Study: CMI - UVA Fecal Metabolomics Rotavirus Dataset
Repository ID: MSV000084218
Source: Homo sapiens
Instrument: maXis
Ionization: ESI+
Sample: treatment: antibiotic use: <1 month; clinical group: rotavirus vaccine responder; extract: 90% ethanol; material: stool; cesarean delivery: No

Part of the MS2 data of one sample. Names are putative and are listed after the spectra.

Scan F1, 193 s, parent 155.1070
95.085:100[C7H11+ (loss of C2H4O2)] 109.101:89[C8H13+ (loss of CH2O2)] 155.107:82[C9H15O2+ (precursor)] 137.096:41[C9H13O+ (loss of H2O)] 85.028:35[C4H5O2+ (loss of C5H10)] 99.080:19[C6H11O+ (loss of C3H4O)] 119.086:19[C9H11+ (loss of 2 H2O)] 93.070:18[C7H9+ (loss of C2H6O2)] 127.112:13[C8H15O+ (loss of CO)] 113.060:13[C6H9O2+ (loss of C3H6)] 101.061:9[C5H9O2+ (loss of C4H6)] 95.050:9[C6H7O+ (loss of C3H8O)] 110.104:8 81.032:8 99.041:8 96.089:6 83.049:6[C5H7O+ (loss of C4H8O)] 81.068:5 91.053:4 109.063:3 79.053:3 94.073:3 86.030:2 138.099:2
Scan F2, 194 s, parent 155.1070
95.085:100[C7H11+ (loss of C2H4O2)] 155.107:93[C9H15O2+ (precursor)] 109.101:76[C8H13+ (loss of CH2O2)] 137.096:45[C9H13O+ (loss of H2O)] 85.028:40[C4H5O2+ (loss of C5H10)] 99.081:21[C6H11O+ (loss of C3H4O)] 119.086:21[C9H11+ (loss of 2 H2O)] 93.069:15[C7H9+ (loss of C2H6O2)] 127.111:14[C8H15O+ (loss of CO)] 113.059:12 101.059:9 81.033:8[C5H5O+ (loss of C4H10O)] 96.088:7 111.078:6 91.055:6[C7H7+ (loss of C2H8O2)] 81.070:6[C6H9+ (loss of C3H6O2)] 99.044:5[C5H7O2+ (loss of C4H8)] 83.086:4[C6H11+ (loss of C3H4O2)] 110.106:4 137.133:4 95.047:3 120.091:3 109.063:3 79.052:2 138.100:2
Scan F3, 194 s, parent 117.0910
117.091:100[C6H13O2+ (precursor)] 89.060:55[C4H9O2+ (loss of C2H4)] 75.043:22[C3H7O2+ (loss of C3H6)] 87.044:21[C4H7O2+ (loss of C2H6)] 81.069:4 90.064:3 83.050:2 99.080:2[C6H11O+ (loss of H2O)] 97.065:2 89.029:2 107.014:2 113.967:1 107.070:1 91.056:1
Scan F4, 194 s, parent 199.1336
99.081:100[C6H11O+] 199.133:98[C11H19O3+ (precursor)] 181.123:62[C11H17O2+ (loss of H2O)] 153.129:17 95.083:15 139.115:14 81.069:10 135.119:9 125.097:9 112.076:8 100.082:8 154.122:8 79.055:7[C6H7+] 182.126:7 113.063:7 107.084:7 172.086:7 140.144:6 109.098:6 119.086:6[C9H11+ (loss of C2H8O3)] 139.062:5 159.967:5 128.109:5 120.074:5 175.074:5 96.079:5 122.941:4 179.081:4 80.048:4 85.027:4 93.071:4[C7H9+] 129.051:4 154.151:4 169.026:4 149.014:4 180.124:4
Scan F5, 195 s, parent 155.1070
95.085:100[C7H11+ (loss of C2H4O2)] 155.107:81[C9H15O2+ (precursor)] 109.101:56[C8H13+ (loss of CH2O2)] 137.096:48[C9H13O+ (loss of H2O)] 119.086:27[C9H11+ (loss of 2 H2O)] 99.080:24[C6H11O+ (loss of C3H4O)] 85.027:20 93.071:19 113.059:12[C6H9O2+ (loss of C3H6)] 127.110:12 111.080:10[C7H11O+ (loss of C2H4O)] 95.049:8[C6H7O+ (loss of C3H8O)] 81.069:7 101.058:6 83.048:5 105.032:5 81.033:4[C5H5O+ (loss of C4H10O)] 138.096:4 97.065:4[C6H9O+ (loss of C3H6O)] 85.063:4 96.056:4 115.966:4 109.063:4 109.023:3 117.070:3 99.045:3 119.061:3 108.082:3 131.979:3 91.053:2 131.056:2 136.847:2 113.076:2 94.073:2 83.086:2 77.040:2
Scan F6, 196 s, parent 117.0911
89.059:100[C4H9O2+ (loss of C2H4)] 117.093:84 87.045:49[C4H7O2+ (loss of C2H6)] 99.082:18 105.040:14 75.044:11[C3H7O2+ (loss of C3H6)] 98.978:9
Scan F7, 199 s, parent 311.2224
193.159:100[C13H21O+] 155.108:100[C9H15O2+] 211.169:99[C13H23O2+] 123.080:93[C8H11O+] 107.085:92[C8H11+] 125.096:84[C8H13O+] 165.127:77[C11H17O+] 109.101:68[C8H13+] 149.098:66 127.112:60[C8H15O+] 127.075:59[C7H11O2+] 151.113:56 99.080:54[C6H11O+] 275.202:49 175.148:48[C13H19+] 293.212:44[C18H29O3+ (loss of H2O)] 147.117:44[C11H15+] 93.070:42[C7H9+] 119.085:41[C9H11+] 133.099:41 105.070:41[C8H9+] 177.126:40 257.192:38 105.034:35[C7H5O+] 207.137:35[C13H19O2+] 131.085:34[C10H11+] 137.099:34 135.081:32[C9H11O+] 95.086:31[C7H11+] 189.130:30 81.069:29 199.149:29[C15H19+] 135.116:28[C10H15+] 99.043:27[C5H7O2+] 194.163:27 235.174:27
Scan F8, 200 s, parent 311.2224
211.169:100[C13H23O2+] 275.202:74 125.097:62[C8H13O+] 155.106:60[C9H15O2+] 127.112:54[C8H15O+] 193.160:53[C13H21O+] 293.213:43 99.081:41[C6H11O+] 107.085:41[C8H11+] 151.112:35[C10H15O+] 175.149:34[C13H19+] 189.128:34 123.080:33[C8H11O+] 149.096:33[C10H13O+] 99.045:32 119.085:30[C9H11+] 93.069:28[C7H9+] 169.123:27[C10H17O2+] 105.070:25[C8H9+] 207.140:25 127.075:25[C7H11O2+] 95.085:23[C7H11+] 137.096:23[C9H13O+] 133.102:22[C10H13+] 85.029:22[C4H5O2+] 85.064:20[C5H9O+] 165.128:20[C11H17O+] 109.101:20[C8H13+] 143.107:19[C8H15O2+] 145.103:19 257.192:17 123.116:17[C9H15+] 163.112:16[C11H15O+] 149.060:15[C9H9O2+] 97.066:15 135.118:15[C10H15+]
Scan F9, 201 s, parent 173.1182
155.107:100[C9H15O2+ (loss of H2O)] 95.086:19[C7H11+ (loss of C2H6O3)] 137.096:19[C9H13O+ (loss of 2 H2O)] 109.101:14[C8H13+ (loss of CH2O2 + H2O)] 119.085:11[C9H11+ (loss of 3 H2O)] 156.110:9 99.080:7[C6H11O+ (loss of C3H6O2)] 93.068:6 113.059:6[C6H9O2+ (loss of C3H8O)] 85.028:5[C4H5O2+ (loss of C5H12O)] 138.101:3 101.061:2
Scan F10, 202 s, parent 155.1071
95.085:100[C7H11+ (loss of C2H4O2)] 155.107:80[C9H15O2+ (precursor)] 109.101:47[C8H13+ (loss of CH2O2)] 137.096:35[C9H13O+ (loss of H2O)] 85.028:29[C4H5O2+ (loss of C5H10)] 99.080:26[C6H11O+ (loss of C3H4O)] 93.069:21[C7H9+ (loss of C2H6O2)] 119.086:21[C9H11+ (loss of 2 H2O)] 127.112:13[C8H15O+ (loss of CO)] 113.060:12[C6H9O2+ (loss of C3H6)] 101.060:10[C5H9O2+ (loss of C4H6)] 99.045:6 91.053:6 79.055:6[C6H7+ (loss of C3H8O2)] 113.962:6 81.070:5[C6H9+ (loss of C3H6O2)] 96.090:5 95.048:4 142.061:4 110.107:3 111.080:2 83.048:2
Scan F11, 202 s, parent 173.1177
155.107:100[C9H15O2+ (loss of H2O)] 95.086:32[C7H11+ (loss of C2H6O3)] 137.096:18[C9H13O+ (loss of 2 H2O)] 109.101:14[C8H13+ (loss of CH2O2 + H2O)] 156.110:11 85.028:9[C4H5O2+ (loss of C5H12O)] 81.069:5[C6H9+ (loss of C3H8O3)] 101.060:5[C5H9O2+ (loss of C4H8O)] 119.085:5[C9H11+ (loss of 3 H2O)] 99.081:5[C6H11O+ (loss of C3H6O2)] 93.068:5 138.099:3 127.112:3
Scan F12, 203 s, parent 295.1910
295.192:100[C17H27O4+ (precursor)] 209.117:88[C12H17O3+ (loss of C5H10O)] 293.174:29 123.078:20 127.112:19[C8H15O+] 293.216:18 125.056:13 105.069:13[C8H9+] 177.126:12 135.116:12[C10H15+] 121.102:12[C9H13+] 95.085:12[C7H11+] 293.131:12 111.081:11[C7H11O+] 180.108:11 133.101:10[C10H13+] 210.125:10[C12H18O3+•] 191.105:10 125.104:10 183.139:10 217.129:10 155.103:10 243.152:9 79.055:9[C6H7+] 275.205:9 229.159:9[C16H21O+ (loss of CH6O3)] 81.067:8 147.121:8 107.084:8 249.181:8 289.088:8 121.065:8[C8H9O+] 83.051:8 147.083:8 109.100:8[C8H13+] 235.179:8
Scan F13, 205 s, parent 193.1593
135.116:100[C10H15+ (loss of C3H6O)] 121.065:69[C8H9O+ (loss of C5H12)] 175.152:50 103.054:41[C8H7+ (loss of C5H14O)] 193.161:33 107.084:23 133.100:20 91.054:16[C7H7+] 93.069:12 136.115:11 137.093:9 160.132:8 111.081:8[C7H11O+ (loss of C6H10)] 79.053:8 177.141:8 135.047:7 95.081:7 108.090:7 168.108:7 94.079:7 125.035:7 81.068:7 104.007:6 107.045:6 106.066:6 151.143:6 90.016:6 163.051:6 122.057:5 100.938:5 147.114:5 105.077:5 112.018:5 165.091:5 159.008:5 116.054:4
Scan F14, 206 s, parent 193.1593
135.117:100[C10H15+ (loss of C3H6O)] 175.150:41 121.066:32 103.053:29 107.086:23[C8H11+ (loss of C5H10O)] 133.101:15[C10H13+ (loss of C3H8O)] 95.085:13[C7H11+ (loss of C6H10O)] 119.085:12[C9H11+ (loss of C4H10O)] 109.063:12 135.079:12 149.028:11 108.087:11 136.045:9 162.073:9 181.062:9 123.000:8 134.105:8 163.052:8 99.004:8 105.072:8 91.054:7[C7H7+] 137.097:7[C9H13O+ (loss of C4H8)] 111.082:7 159.120:7 172.987:6 176.160:6 177.135:6 81.079:6 85.064:6[C5H9O+] 149.134:6 100.990:6 109.104:6 94.066:6 105.033:6 159.085:5 175.116:4
Scan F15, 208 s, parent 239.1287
163.076:100[C10H11O2+ (loss of C3H8O2)] 105.034:98[C7H5O+] 164.080:14 106.037:6 77.038:4[C6H5+] 194.118:3 196.135:3
Scan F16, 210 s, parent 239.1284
163.076:100[C10H11O2+ (loss of C3H8O2)] 105.033:94[C7H5O+] 164.079:12 106.037:8 77.038:3
Scan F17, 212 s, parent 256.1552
163.076:100[C10H11O2+ (loss of C3H11NO2)] 105.033:64[C7H5O+] 164.080:11 215.022:5 179.004:5 197.012:5 106.037:4 117.091:3 160.992:3
Scan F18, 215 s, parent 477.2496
163.076:100[C10H11O2+] 105.033:37[C7H5O+] 117.091:20[C6H13O2+] 239.129:17 164.080:9 123.044:3 106.037:2 240.132:2

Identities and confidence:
F1 (155.1070): Likely formula C9H14O2 ([M+H]+, ion C9H15O2+).
Candidates for C9H14O2 [M+H]+, with the chance of each: 5-pent-1-enyloxolan-2-one, CCCC=CC1CCC(=O)O1, p=14% | 5-(3-methylbut-1-enyl)oxolan-2-one, CC(C)C=CC1CCC(=O)O1, p=4% | something else, p=82%
F2 (155.1070): Ion formula C9H15O2+; adduct and structure open.
F3 (117.0910): Likely formula C6H12O2 ([M+H]+, ion C6H13O2+).
Candidates for C6H12O2 [M+H]+, with the chance of each: hexanoate, CCCCCC(=O)O, p=37% | 4-Methylvaleric acid, CC(C)CCC(=O)O, p=7% | 2-Methylvaleric Acid, CCCC(C)C(=O)O, p=4% | 2,2-dimethylbutyric acid, CCC(C)(C)C(=O)O, p=3% | 2-ethylbutyric acid, CCC(CC)C(=O)O, p=3% | something else, p=46%
F4 (199.1336): Ion formula C11H19O3+; adduct and structure open.
F5 (155.1070): Likely formula C9H14O2 ([M+H]+, ion C9H15O2+).
Candidates for C9H14O2 [M+H]+, with the chance of each: 5-pent-1-enyloxolan-2-one, CCCC=CC1CCC(=O)O1, p=14% | 5-(3-methylbut-1-enyl)oxolan-2-one, CC(C)C=CC1CCC(=O)O1, p=4% | something else, p=82%
F6 (117.0911): Likely formula C6H12O2 ([M+H]+, ion C6H13O2+).
Candidates for C6H12O2 [M+H]+, with the chance of each: 2-Methylvaleric Acid, CCCC(C)C(=O)O, p=15% | 2-ethylbutyric acid, CCC(CC)C(=O)O, p=13% | hexanoate, CCCCCC(=O)O, p=11% | 2,2-dimethylbutyric acid, CCC(C)(C)C(=O)O, p=10% | Butyl acetate, CCCCOC(C)=O, p=9% | something else, p=42%
F7 (311.2224): Ion formula C18H31O4+; adduct and structure open.
F8 (311.2224): Ion formula C18H31O4+; adduct and structure open.
F9 (173.1182): Likely formula C9H16O3 ([M+H]+, ion C9H17O3+).
Candidates for C9H16O3 [M+H]+, with the chance of each: 4-oxononanoic acid, CCCCCC(=O)CCC(=O)O, p=20% | 6-(2-hydroxybutyl)oxan-2-one, CCC(O)CC1CCCC(=O)O1, p=6% | something else, p=74%
F10 (155.1071): Ion formula C9H15O2+; adduct and structure open.
F11 (173.1177): Ion formula C9H17O3+; adduct and structure open.
F12 (295.1910): Ion formula C17H27O4+; adduct and structure open.
Candidates for C17H26O4 [M+H]+, with the chance of each: Phytuberin, CC(=O)OC(C)(C)C1CCC2(C)COC3(C)C=COC23C1, p=20% | CC(=O)OC(C)(C)C1CCC2(C)OCC3(C)C=COC32C1, p=4% | something else, p=76%
F13 (193.1593): Ion formula C13H21O+; adduct and structure open.
Candidates for C13H20O [M+H]+, with the chance of each: beta-ionone, CC(=O)C=CC1=C(C)CCCC1(C)C, p=25% | Ionone, CC(=O)C=CC1C(C)=CCCC1(C)C, p=14% | gamma-ionone, C=C1CCCC(C)(C)C1C=CC(C)=O, p=10% | CC(=O)CCC1=C(C)C=CCC1(C)C, p=4% | something else, p=47%
F14 (193.1593): Ion formula C13H21O+; adduct and structure open.
Candidates for C13H20O [M+H]+, with the chance of each: beta-ionone, CC(=O)C=CC1=C(C)CCCC1(C)C, p=25% | Ionone, CC(=O)C=CC1C(C)=CCCC1(C)C, p=17% | pseudoionone, CC(=O)C=CC=C(C)CCC=C(C)C, p=9% | 3-Carene, 10-(acetylmethyl)-, CC(=O)CCC1=CCC2C(C1)C2(C)C, p=3% | CC(=O)CCC1=C(C)C=CCC1(C)C, p=3% | something else, p=43%
F15 (239.1287): Likely formula C13H18O4 ([M+H]+, ion C13H19O4+).
Candidates for C13H18O4 [M+H]+, with the chance of each: 1-(2-hydroxypropoxy)propan-2-yl benzoate, CC(O)COCC(C)OC(=O)c1ccccc1, p=30% | 3-(3-hydroxypropoxy)propyl benzoate, O=C(OCCCOCCCO)c1ccccc1, p=12% | 2-(2-hydroxypropoxy)propyl benzoate, CC(O)COC(C)COC(=O)c1ccccc1, p=6% | 1-(1-hydroxypropan-2-yloxy)propan-2-yl benzoate, CC(CO)OCC(C)OC(=O)c1ccccc1, p=6% | 2-(1-hydroxypropan-2-yloxy)propyl benzoate, CC(CO)OC(C)COC(=O)c1ccccc1, p=3% | something else, p=43%
F16 (239.1284): Likely formula C13H18O4 ([M+H]+, ion C13H19O4+).
Candidates for C13H18O4 [M+H]+, with the chance of each: 1-(2-hydroxypropoxy)propan-2-yl benzoate, CC(O)COCC(C)OC(=O)c1ccccc1, p=30% | 3-(3-hydroxypropoxy)propyl benzoate, O=C(OCCCOCCCO)c1ccccc1, p=12% | 2-(2-hydroxypropoxy)propyl benzoate, CC(O)COC(C)COC(=O)c1ccccc1, p=6% | 1-(1-hydroxypropan-2-yloxy)propan-2-yl benzoate, CC(CO)OCC(C)OC(=O)c1ccccc1, p=6% | 2-(1-hydroxypropan-2-yloxy)propyl benzoate, CC(CO)OC(C)COC(=O)c1ccccc1, p=3% | something else, p=43%
F17 (256.1552): Likely formula C13H18O4 ([M+NH4]+, ion C13H22NO4+). Class: Benzene and substituted derivatives.
Candidates for C13H18O4 [M+NH4]+, with the chance of each: 1-(2-hydroxypropoxy)propan-2-yl benzoate, CC(O)COCC(C)OC(=O)c1ccccc1, p=28% | 1-(1-hydroxypropan-2-yloxy)propan-2-yl benzoate, CC(CO)OCC(C)OC(=O)c1ccccc1, p=9% | 2-(2-hydroxypropoxy)propyl benzoate, CC(O)COC(C)COC(=O)c1ccccc1, p=7% | 2-(1-hydroxypropan-2-yloxy)propyl benzoate, CC(CO)OC(C)COC(=O)c1ccccc1, p=3% | something else, p=53%
F18 (477.2496): Ion formula C26H37O8+; adduct and structure open. Class: Benzene and substituted derivatives.
Candidates for C13H18O4 [2M+H]+, with the chance of each: 1-(2-hydroxypropoxy)propan-2-yl benzoate, CC(O)COCC(C)OC(=O)c1ccccc1, p=30% | 3-(3-hydroxypropoxy)propyl benzoate, O=C(OCCCOCCCO)c1ccccc1, p=12% | 1-(1-hydroxypropan-2-yloxy)propan-2-yl benzoate, CC(CO)OCC(C)OC(=O)c1ccccc1, p=8% | 2-(2-hydroxypropoxy)propyl benzoate, CC(O)COC(C)COC(=O)c1ccccc1, p=7% | something else, p=43%
